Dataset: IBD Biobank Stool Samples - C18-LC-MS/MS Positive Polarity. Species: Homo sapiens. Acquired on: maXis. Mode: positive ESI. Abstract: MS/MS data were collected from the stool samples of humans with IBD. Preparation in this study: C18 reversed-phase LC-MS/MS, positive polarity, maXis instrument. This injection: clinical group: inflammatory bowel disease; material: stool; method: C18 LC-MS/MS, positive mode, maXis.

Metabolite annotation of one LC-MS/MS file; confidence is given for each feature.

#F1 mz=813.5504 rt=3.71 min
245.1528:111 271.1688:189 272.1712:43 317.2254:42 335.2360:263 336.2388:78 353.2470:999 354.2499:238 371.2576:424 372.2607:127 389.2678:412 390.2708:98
Fragment formulas: 389.2678 C24H37O4+, 371.2576 C24H35O3+, 353.2470 C24H33O2+, 335.2360 C24H31O+. The ion is C48H77O10+. Likely class: Steroids and steroid derivatives. (p = 1.00)

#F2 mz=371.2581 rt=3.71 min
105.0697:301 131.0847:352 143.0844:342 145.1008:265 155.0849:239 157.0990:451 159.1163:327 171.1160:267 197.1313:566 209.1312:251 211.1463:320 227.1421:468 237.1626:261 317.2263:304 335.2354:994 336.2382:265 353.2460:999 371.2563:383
Main product ions: 353.2460 C24H33O2+, 335.2354 C24H31O+, 227.1421 C16H19O+, 197.1313 C15H17+, 143.0844 C11H11+, 131.0847 C10H11+. The ion is C24H35O3+. Likely class: Steroids and steroid derivatives. May be an in-source fragment. (p = 1.00)

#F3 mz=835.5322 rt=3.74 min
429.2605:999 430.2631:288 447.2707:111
The ion is C48H76NaO10+. Likely class: Steroids and steroid derivatives. (p = 0.97)

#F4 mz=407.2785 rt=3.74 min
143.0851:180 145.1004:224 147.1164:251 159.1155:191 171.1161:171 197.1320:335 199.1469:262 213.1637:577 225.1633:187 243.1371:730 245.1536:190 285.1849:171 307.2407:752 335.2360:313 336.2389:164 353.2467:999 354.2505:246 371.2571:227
Assigned ions: 353.2467 C24H33O2+, 307.2407 C23H31+. 3-alpha-7-beta-12-keto, C24H38O5, [M+H]+, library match (level 2). SMILES CC(CCC(=O)O)C1CCC2C3C(O)CC4CC(O)CCC4(C)C3CC(=O)C12C. (Lipids and lipid-like molecules > Steroids and steroid derivatives)

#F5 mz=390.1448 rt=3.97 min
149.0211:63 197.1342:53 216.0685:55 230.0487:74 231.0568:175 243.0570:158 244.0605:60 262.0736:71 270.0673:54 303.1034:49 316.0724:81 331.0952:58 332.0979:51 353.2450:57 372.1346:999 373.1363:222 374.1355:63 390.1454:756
Main product ions: 372.1346 C19H19FN3O4+, 316.0724 C15H11FN3O4+, 303.1034 C17H16FO4+, 270.0673 C14H9FN3O2+, 243.0570 C13H8FN2O2+, 231.0568 C12H8FN2O2+. Likely formula C19H20FN3O5 ([M+H]+, ion C19H21FN3O5+). Likely class: Quinolines and derivatives. (p = 0.94).
Possible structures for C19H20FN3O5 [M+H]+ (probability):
- COC(=O)N1CCN(c2cc3c(cc2F)c(=O)c(C(=O)O)cn3C2CC2)CC1 0.31
- something else 0.69

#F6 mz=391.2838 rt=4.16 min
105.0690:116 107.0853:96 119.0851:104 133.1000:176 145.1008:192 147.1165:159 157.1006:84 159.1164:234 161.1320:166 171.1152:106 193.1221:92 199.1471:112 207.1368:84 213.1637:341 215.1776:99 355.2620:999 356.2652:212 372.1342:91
Neutral losses: H4O2 (two waters) to 355.2620. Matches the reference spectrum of cholic acid. Formula C24H40O5, ion [M+H-H2O]+, structure CC(CCC(=O)O)C1CCC2C3C(O)CC4CC(O)CCC4(C)C3CC(O)C12C.

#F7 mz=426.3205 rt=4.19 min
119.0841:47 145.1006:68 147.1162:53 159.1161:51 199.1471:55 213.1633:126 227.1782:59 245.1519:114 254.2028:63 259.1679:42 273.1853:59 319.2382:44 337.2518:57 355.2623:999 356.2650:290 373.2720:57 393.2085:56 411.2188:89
Peaks explained: 355.2623 C24H35O2+, 213.1633 C16H21+, 145.1006 C11H13+. Formula C24H40O5, ion [M+NH4]+. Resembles cholic acid (CC(CCC(=O)O)C1CCC2C3C(O)CC4CC(O)CCC4(C)C3CC(O)C12C) but not peak for peak; possibly an isomer. (Lipids and lipid-like molecules > Steroids and steroid derivatives)

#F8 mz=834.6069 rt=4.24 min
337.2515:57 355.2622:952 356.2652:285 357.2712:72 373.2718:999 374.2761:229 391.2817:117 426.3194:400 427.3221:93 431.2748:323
Main product ions: 426.3194 C24H44NO5+, 391.2817 C24H39O4+, 373.2718 C24H37O3+, 355.2622 C24H35O2+. The ion is C48H84NO10+. Likely class: Steroids and steroid derivatives. (p = 0.97)

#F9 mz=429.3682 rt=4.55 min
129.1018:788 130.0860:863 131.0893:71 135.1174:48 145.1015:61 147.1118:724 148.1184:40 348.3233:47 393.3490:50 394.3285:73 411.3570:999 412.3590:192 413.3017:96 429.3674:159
Fragment formulas: 411.3570 C24H47N2O3+, 147.1118 C6H15N2O2+, 145.1015 C11H13+, 135.1174 C10H15+, 130.0860 C6H12NO2+, 129.1018 C6H13N2O+. Likely formula C24H48N2O4 ([M+H]+, ion C24H49N2O4+). Likely class: Carboxylic acids and derivatives. (p = 0.97).
Possible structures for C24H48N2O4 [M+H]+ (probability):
- 6-amino-2-(12-hydroxyoctadecanoylamino)hexanoic acid, CCCCCCC(O)CCCCCCCCCCC(=O)NC(CCCCN)C(=O)O 0.18
- CCCCCCCCCCCCCCCC(O)CC(=O)NC(CCCCN)C(=O)O (in silico) 0.16
- something else 0.66

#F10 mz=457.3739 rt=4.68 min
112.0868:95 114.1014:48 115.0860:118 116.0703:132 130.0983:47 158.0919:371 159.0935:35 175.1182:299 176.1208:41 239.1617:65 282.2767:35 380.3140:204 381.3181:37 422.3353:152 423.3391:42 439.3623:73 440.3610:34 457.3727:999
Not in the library, but it fragments like FA 18:1 amide of arginine offset by +18.0106 = +H2O. Ion formula C24H49N4O4+. Likely change: water added: a hydrated form, or a less dehydrated ion of the same compound. The link is tentative.

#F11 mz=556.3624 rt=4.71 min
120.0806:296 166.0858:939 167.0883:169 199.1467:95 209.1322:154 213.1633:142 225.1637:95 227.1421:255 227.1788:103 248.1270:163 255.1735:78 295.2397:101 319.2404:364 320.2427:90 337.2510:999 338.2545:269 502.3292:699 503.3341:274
Fragment formulas: 337.2510 C24H33O+, 166.0858 C9H12NO2+. [M+H]+ of Phe-CA (C33H49NO6); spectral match. CC(CCC(=O)NC(Cc1ccccc1)C(=O)O)C1CCC2C3C(O)CC4CC(O)CCC4(C)C3CC(O)C12C

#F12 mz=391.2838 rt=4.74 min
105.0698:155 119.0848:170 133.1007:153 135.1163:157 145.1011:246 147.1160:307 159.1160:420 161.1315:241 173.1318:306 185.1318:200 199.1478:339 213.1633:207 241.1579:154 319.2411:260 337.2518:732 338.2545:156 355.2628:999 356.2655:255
The ion is C24H39O4+. Likely class: Steroids and steroid derivatives. May be an in-source fragment. (p = 1.00)

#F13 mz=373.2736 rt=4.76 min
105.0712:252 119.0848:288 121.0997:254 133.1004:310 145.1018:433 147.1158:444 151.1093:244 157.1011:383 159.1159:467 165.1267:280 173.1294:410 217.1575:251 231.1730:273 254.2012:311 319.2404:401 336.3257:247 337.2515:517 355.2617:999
Assigned ions: 355.2617 C24H35O2+, 337.2515 C24H33O+, 159.1159 C12H15+. The ion is C24H37O3+. May be an in-source fragment. (p = 0.99)

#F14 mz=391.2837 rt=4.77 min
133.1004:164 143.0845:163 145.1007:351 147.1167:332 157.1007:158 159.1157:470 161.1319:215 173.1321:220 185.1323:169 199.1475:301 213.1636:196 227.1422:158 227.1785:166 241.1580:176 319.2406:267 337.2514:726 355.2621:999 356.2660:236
Main product ions: 355.2621 C24H35O2+, 337.2514 C24H33O+, 159.1157 C12H15+. The ion is C24H39O4+. May be an in-source fragment. (p = 1.00)

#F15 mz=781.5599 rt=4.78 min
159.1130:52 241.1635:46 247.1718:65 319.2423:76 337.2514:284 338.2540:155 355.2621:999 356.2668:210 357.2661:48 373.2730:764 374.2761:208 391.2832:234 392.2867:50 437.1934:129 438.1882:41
Assigned ions: 373.2730 C24H37O3+, 355.2621 C24H35O2+. The ion is C48H77O8+. (p = 1.00)

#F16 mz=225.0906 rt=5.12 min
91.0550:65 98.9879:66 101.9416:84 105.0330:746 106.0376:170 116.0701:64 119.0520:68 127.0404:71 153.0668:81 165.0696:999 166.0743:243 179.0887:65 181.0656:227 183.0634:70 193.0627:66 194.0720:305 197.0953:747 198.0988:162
Main product ions: 197.0953 C14H13O+, 165.0696 C13H9+, 105.0330 C7H5O+. The ion is C15H13O2+. (p = 0.98).
Possible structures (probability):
- methyl 2-hydroxy-2,2-diphenylacetate, COC(=O)C(O)(c1ccccc1)c1ccccc1 as [M+H-H2O]+ 0.07
- 7-methoxy-1a,9b-dihydrophenanthro[9,10-b]oxirene, COc1ccc2c(c1)-c1ccccc1C1OC21 as [M+H]+ 0.03
- something else 0.90

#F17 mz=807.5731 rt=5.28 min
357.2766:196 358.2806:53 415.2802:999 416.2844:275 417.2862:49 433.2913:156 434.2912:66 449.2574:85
The ion is C48H80NaO8+. Likely class: Steroids and steroid derivatives. (p = 1.00)

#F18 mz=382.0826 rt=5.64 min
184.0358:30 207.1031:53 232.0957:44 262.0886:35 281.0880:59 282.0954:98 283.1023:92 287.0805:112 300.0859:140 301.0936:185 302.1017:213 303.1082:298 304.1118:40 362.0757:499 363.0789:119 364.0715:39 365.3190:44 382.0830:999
Fragment formulas: 362.0757 C17H14F2N3O2S+, 303.1082 C17H14F3N2+, 301.0936 C17H12F3N2+. Level 2: celecoxib | C17H14F3N3O2S | [M+H]+ | Cc1ccc(-c2cc(C(F)(F)F)nn2-c2ccc(S(N)(=O)=O)cc2)cc1 Isomers are not excluded.

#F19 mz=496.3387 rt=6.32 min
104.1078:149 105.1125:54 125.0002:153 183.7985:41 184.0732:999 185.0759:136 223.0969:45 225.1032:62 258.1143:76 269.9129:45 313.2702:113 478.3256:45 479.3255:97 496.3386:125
Fragment formulas: 223.0969 C12H15O4+, 184.0732 C5H15NO4P+, 125.0002 C2H6O4P+. Fragments are those of a lysophosphatidylcholine. Mass fits LPC 16:0, C24H50NO7P, as [M+H]+. The spectrum gives chain length, not branching or attachment site.

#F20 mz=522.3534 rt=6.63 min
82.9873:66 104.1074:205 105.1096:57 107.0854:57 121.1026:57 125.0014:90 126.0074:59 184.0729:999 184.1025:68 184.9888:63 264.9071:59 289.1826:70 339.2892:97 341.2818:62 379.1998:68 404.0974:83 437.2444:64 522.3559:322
Main product ions: 184.0729 C5H15NO4P+, 104.1074 C5H14NO+. Level 3: LPC 18:1 | C26H52NO7P | [M+H]+.

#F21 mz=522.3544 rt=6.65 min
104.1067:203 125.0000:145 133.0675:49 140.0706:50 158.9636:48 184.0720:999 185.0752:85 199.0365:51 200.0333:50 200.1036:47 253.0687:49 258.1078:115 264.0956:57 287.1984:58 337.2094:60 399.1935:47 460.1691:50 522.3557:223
Peaks explained: 199.0365 C5H12O6P+, 184.0720 C5H15NO4P+, 125.0000 C2H6O4P+, 104.1067 C5H14NO+. [M+H]+ of LPC 18:1, C26H52NO7P (rule-based lipid annotation).

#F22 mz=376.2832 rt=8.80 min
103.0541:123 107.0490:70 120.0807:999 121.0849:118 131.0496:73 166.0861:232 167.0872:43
Marker ions: 120.0807 phenylalanine immonium. N-Tetradecanoylphenylalanine, C23H37NO3, [M+H]+, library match (level 2). SMILES CCCCCCCCCCCCCC(=O)NC(Cc1ccccc1)C(=O)O Branching and double-bond position are not determined by this spectrum.

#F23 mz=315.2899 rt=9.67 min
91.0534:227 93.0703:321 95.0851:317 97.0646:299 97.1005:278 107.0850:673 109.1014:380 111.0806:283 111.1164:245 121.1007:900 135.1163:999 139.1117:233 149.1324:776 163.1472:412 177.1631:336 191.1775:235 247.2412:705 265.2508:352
Assigned ions: 247.2412 C18H31+, 149.1324 C11H17+, 135.1163 C10H15+, 121.1007 C9H13+. Likely formula C19H38O3 ([M+H]+, ion C19H39O3+). Likely class: Fatty Acyls. (p = 0.99)

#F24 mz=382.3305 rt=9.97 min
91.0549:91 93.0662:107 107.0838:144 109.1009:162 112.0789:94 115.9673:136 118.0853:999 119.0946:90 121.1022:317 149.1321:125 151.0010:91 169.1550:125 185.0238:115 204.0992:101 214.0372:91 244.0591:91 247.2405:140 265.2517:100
Fragment formulas: 265.2517 C18H33O+, 247.2405 C18H31+, 149.1321 C11H17+, 118.0853 C5H12NO2+, 109.1009 C8H13+, 91.0549 C7H7+. The ion is C23H44NO3+. Likely class: Carboxylic acids and derivatives. (p = 0.95)

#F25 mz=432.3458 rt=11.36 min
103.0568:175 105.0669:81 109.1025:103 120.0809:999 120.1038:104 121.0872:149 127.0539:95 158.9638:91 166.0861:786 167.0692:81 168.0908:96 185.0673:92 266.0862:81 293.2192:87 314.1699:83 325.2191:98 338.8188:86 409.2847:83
Main product ions: 166.0861 C9H12NO2+, 127.0539 C10H7+, 120.0809 C8H10N+. The ion is C27H46NO3+. (p = 1.00)

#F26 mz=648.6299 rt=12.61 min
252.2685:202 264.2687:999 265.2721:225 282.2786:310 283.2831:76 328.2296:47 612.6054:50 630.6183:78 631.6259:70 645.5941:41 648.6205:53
Fragment formulas: 630.6183 C42H80NO2+, 612.6054 C42H78NO+, 282.2786 C18H36NO+, 264.2687 C18H34N+, 252.2685 C17H34N+. Cer 18:1;O2/24:1, C42H81NO3, [M+H]+; ceramide by its class-specific fragments.
